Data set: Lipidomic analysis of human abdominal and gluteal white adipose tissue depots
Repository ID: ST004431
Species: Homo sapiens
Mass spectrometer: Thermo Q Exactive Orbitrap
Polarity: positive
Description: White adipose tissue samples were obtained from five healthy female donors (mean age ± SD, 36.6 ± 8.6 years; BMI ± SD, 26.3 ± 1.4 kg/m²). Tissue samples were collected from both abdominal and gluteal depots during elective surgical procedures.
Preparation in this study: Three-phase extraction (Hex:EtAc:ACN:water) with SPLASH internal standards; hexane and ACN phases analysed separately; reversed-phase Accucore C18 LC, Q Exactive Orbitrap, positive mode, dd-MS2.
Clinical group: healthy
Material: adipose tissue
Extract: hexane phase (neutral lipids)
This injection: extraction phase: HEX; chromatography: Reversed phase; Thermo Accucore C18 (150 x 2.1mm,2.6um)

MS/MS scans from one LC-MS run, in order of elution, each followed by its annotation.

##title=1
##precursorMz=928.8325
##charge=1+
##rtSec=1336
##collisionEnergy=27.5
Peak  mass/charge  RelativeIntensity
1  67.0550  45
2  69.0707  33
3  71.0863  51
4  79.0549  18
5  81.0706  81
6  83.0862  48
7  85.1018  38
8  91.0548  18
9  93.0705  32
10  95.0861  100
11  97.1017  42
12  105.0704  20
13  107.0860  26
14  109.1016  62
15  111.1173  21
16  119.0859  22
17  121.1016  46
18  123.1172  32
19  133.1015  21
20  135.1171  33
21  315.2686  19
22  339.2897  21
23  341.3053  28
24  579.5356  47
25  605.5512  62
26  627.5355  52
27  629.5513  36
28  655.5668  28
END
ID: Level 3: TG 56:4 | C59H106O6 | [M+NH4]+. Sum composition; the individual chains are not resolved.
Peaks:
  655.5668 C43H75O4+
  629.5513 C41H73O4+
  627.5355 C41H71O4+
  605.5512 C39H73O4+
  579.5356 C37H71O4+
  133.1015 C10H13+
  119.0859 C9H11+
  111.1173 C8H15+
  109.1016 C8H13+
  107.0860 C8H11+
  105.0704 C8H9+
  97.1017 C7H13+
  95.0861 C7H11+
  93.0705 C7H9+
  91.0548 C7H7+
  85.1018 C6H13+
  83.0862 C6H11+
  81.0706 C6H9+
  79.0549 C6H7+
  71.0863 C5H11+
  69.0707 C5H9+
  67.0550 C5H7+

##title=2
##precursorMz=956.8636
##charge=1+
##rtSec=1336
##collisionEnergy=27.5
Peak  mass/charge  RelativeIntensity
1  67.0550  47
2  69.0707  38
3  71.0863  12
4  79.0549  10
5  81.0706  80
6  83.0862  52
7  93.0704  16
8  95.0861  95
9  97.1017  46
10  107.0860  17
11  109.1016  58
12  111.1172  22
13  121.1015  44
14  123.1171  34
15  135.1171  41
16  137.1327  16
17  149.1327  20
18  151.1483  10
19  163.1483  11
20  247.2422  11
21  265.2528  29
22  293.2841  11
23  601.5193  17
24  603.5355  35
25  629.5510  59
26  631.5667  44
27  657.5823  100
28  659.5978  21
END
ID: Lipid: TG 58:4 (C61H110O6, [M+NH4]+).
Peaks:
  603.5355 C39H71O4+
  247.2422 C18H31+
  163.1483 C12H19+
  151.1483 C11H19+
  111.1172 C8H15+
  109.1016 C8H13+
  107.0860 C8H11+
  97.1017 C7H13+
  95.0861 C7H11+
  93.0704 C7H9+
  83.0862 C6H11+
  81.0706 C6H9+
  79.0549 C6H7+
  71.0863 C5H11+
  69.0707 C5H9+
  67.0550 C5H7+

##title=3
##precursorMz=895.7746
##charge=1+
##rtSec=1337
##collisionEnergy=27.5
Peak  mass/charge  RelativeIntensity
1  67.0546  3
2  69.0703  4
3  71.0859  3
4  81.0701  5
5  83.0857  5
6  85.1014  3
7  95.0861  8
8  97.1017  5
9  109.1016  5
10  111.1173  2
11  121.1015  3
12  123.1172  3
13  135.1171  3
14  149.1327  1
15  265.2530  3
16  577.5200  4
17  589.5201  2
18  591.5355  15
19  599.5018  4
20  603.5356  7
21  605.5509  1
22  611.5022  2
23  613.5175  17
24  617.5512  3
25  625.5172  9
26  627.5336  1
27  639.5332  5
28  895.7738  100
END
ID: C56H104NaO6+; most likely C56H104O6 as [M+Na]+. No structure assigned.
Peaks:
  895.7738 C56H104NaO6+ precursor
  639.5332 C40H72NaO4+
  627.5336 C39H72NaO4+
  613.5175 C38H70NaO4+
  611.5022 C38H68NaO4+
  605.5509 C37H74NaO4+
  599.5018 C37H68NaO4+
  265.2530 C18H33O+
  111.1173 C8H15+
  109.1016 C8H13+
  97.1017 C7H13+
  95.0861 C7H11+
  85.1014 C6H13+
  83.0857 C6H11+
  81.0701 C6H9+
  71.0859 C5H11+
  69.0703 C5H9+
  67.0546 C5H7+

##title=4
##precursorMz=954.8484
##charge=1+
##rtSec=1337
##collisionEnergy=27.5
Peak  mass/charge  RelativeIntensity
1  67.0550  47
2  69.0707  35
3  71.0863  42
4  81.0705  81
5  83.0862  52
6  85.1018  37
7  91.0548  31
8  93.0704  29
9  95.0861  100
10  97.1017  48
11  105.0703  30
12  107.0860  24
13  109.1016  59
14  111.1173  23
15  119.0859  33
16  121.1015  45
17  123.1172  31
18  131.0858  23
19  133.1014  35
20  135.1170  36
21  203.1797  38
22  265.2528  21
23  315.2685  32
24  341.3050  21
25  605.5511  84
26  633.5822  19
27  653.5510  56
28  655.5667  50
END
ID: Level 3: TG 58:5 | C61H108O6 | [M+NH4]+.
Peaks:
  605.5511 C39H73O4+
  203.1797 C15H23+
  133.1014 C10H13+
  131.0858 C10H11+
  119.0859 C9H11+
  111.1173 C8H15+
  109.1016 C8H13+
  107.0860 C8H11+
  105.0703 C8H9+
  97.1017 C7H13+
  95.0861 C7H11+
  93.0704 C7H9+
  91.0548 C7H7+
  85.1018 C6H13+
  83.0862 C6H11+
  81.0705 C6H9+
  71.0863 C5H11+
  69.0707 C5H9+
  67.0550 C5H7+

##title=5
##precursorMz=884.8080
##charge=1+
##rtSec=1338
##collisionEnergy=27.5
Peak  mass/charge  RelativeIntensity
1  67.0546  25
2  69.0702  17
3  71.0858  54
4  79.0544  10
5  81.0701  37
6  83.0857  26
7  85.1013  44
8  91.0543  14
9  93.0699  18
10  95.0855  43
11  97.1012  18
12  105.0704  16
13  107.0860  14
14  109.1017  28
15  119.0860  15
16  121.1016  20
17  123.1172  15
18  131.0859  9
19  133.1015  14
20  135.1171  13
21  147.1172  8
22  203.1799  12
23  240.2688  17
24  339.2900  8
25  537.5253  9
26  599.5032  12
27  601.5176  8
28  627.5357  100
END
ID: The ion is C57H106NO5+. This ion alone may not settle the call.
Peaks:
  627.5357 C41H71O4+
  537.5253 C35H69O3+
  339.2900 C21H39O3+
  240.2688 C16H34N+
  203.1799 C15H23+
  147.1172 C11H15+
  133.1015 C10H13+
  131.0859 C10H11+
  119.0860 C9H11+
  109.1017 C8H13+
  107.0860 C8H11+
  105.0704 C8H9+
  97.1012 C7H13+
  95.0855 C7H11+
  93.0699 C7H9+
  91.0543 C7H7+
  85.1013 C6H13+
  83.0857 C6H11+
  81.0701 C6H9+
  79.0544 C6H7+
  71.0858 C5H11+
  69.0702 C5H9+
  67.0546 C5H7+
